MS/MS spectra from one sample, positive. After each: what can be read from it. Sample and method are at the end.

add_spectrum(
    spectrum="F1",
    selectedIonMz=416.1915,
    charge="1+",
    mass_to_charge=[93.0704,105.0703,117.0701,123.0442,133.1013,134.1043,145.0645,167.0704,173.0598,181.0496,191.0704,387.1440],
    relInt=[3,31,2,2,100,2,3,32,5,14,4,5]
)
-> Likely formula C19H26O9 ([M+NH4]+, ion C19H30NO9+). Confidence 0.94. Collision energy 27.5.
Candidates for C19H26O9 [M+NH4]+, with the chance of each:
0.16 CC(C)c1ccc(COC2OC(COC(=O)CC(=O)O)C(O)C(O)C2O)cc1 (in silico)
0.84 not listed
Peak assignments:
105.0703 = C8H9+
133.1013 = C10H13+
167.0704 = C9H11O3+
173.0598 = C11H9O2+
181.0496 = C9H9O4+

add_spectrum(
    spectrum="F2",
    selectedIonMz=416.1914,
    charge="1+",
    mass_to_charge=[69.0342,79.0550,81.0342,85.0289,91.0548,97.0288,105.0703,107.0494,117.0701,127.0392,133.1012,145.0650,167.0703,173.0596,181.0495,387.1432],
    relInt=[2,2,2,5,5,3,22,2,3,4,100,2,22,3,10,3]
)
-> Likely formula C19H26O9 ([M+NH4]+, ion C19H30NO9+). Confidence 0.93. Collision energy 27.5.
Candidates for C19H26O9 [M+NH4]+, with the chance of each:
0.16 CC(C)c1ccc(COC2OC(COC(=O)CC(=O)O)C(O)C(O)C2O)cc1 (in silico)
0.84 not listed
Peak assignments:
85.0289 = C4H5O2+
91.0548 = C7H7+
105.0703 = C8H9+
133.1012 = C10H13+
167.0703 = C9H11O3+
181.0495 = C9H9O4+

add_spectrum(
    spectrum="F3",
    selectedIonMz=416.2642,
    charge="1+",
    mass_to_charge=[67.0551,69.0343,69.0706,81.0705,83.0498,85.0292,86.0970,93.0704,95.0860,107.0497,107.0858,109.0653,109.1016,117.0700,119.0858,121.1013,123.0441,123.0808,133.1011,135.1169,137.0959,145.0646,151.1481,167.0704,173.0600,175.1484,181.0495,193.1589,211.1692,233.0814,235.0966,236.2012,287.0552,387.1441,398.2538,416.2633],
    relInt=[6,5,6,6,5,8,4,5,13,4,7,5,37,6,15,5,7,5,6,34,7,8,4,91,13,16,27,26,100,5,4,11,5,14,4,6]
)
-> Tentative composition C21H38NO7+. Confidence 0.58. Collision energy 27.5.
Peak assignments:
67.0551 = C5H7+
69.0343 = C4H5O+
69.0706 = C5H9+
81.0705 = C6H9+
83.0498 = C5H7O+
85.0292 = C4H5O2+
93.0704 = C7H9+
95.0860 = C7H11+
107.0497 = C7H7O+
107.0858 = C8H11+
109.0653 = C7H9O+
109.1016 = C8H13+
117.0700 = C9H9+
119.0858 = C9H11+
121.1013 = C9H13+
123.0441 = C7H7O2+
123.0808 = C8H11O+
133.1011 = C10H13+
135.1169 = C10H15+
137.0959 = C9H13O+
145.0646 = C10H9O+
151.1481 = C11H19+
167.0704 = C9H11O3+
173.0600 = C11H9O2+
175.1484 = C13H19+
181.0495 = C9H9O4+
193.1589 = C13H21O+
211.1692 = C13H23O2+
236.2012 = C15H26NO+ loss of C6H12O6
398.2538 = C21H36NO6+ loss of H2O
416.2633 = C21H38NO7+ precursor

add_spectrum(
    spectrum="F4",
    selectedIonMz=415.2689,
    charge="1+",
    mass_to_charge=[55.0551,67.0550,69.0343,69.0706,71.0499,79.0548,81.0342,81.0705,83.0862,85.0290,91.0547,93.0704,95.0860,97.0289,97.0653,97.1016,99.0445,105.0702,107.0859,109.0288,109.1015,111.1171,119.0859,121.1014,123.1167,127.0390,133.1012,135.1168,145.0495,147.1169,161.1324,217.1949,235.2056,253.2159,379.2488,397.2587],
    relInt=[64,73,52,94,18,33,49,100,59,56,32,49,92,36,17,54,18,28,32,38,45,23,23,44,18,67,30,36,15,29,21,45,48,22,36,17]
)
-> Composition C22H39O7+; not identified further. Confidence 1.00. Collision energy 27.5.
Peak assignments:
55.0551 = C4H7+
67.0550 = C5H7+
69.0343 = C4H5O+
69.0706 = C5H9+
71.0499 = C4H7O+
79.0548 = C6H7+
81.0342 = C5H5O+
81.0705 = C6H9+
83.0862 = C6H11+
85.0290 = C4H5O2+
91.0547 = C7H7+
93.0704 = C7H9+
95.0860 = C7H11+
97.0289 = C5H5O2+
97.0653 = C6H9O+
97.1016 = C7H13+
99.0445 = C5H7O2+
105.0702 = C8H9+
107.0859 = C8H11+
109.0288 = C6H5O2+
109.1015 = C8H13+
111.1171 = C8H15+
119.0859 = C9H11+
121.1014 = C9H13+
123.1167 = C9H15+
127.0390 = C6H7O3+
133.1012 = C10H13+
135.1168 = C10H15+
145.0495 = C6H9O4+
147.1169 = C11H15+
161.1324 = C12H17+
217.1949 = C16H25+ loss of C6H14O7
235.2056 = C16H27O+ loss of C6H12O6
253.2159 = C16H29O2+ loss of C6H10O5
379.2488 = C22H35O5+ loss of 2 H2O
397.2587 = C22H37O6+ loss of H2O

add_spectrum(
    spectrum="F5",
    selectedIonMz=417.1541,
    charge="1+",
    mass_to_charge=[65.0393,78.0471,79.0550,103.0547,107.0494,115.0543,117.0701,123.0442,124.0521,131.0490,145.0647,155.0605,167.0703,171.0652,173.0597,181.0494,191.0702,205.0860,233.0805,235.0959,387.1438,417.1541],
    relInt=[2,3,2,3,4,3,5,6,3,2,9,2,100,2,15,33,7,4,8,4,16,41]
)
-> Composition C22H25O8+; not identified further. Confidence 0.99. Collision energy 27.5.
Candidates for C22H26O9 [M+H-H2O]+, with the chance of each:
0.34 Ciwujiatone, COc1cc(C(=O)C2COC(c3cc(OC)c(O)c(OC)c3)C2CO)cc(OC)c1O
0.66 not listed
Peak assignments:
107.0494 = C7H7O+
117.0701 = C9H9+
123.0442 = C7H7O2+
145.0647 = C10H9O+
167.0703 = C9H11O3+
173.0597 = C11H9O2+
181.0494 = C9H9O4+
191.0702 = C11H11O3+
233.0805 = C13H13O4+ loss of C9H12O4
235.0959 = C13H15O4+ loss of C9H10O4
387.1438 = C21H23O7+ loss of CH2O
417.1541 = C22H25O8+ precursor

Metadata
Species named by the depositors: Michelia maudiae
Mass spectrometer: Q Exactive
Dataset: Reference metabolome of Michelia maudiae, several tissues, redundant spectra removed
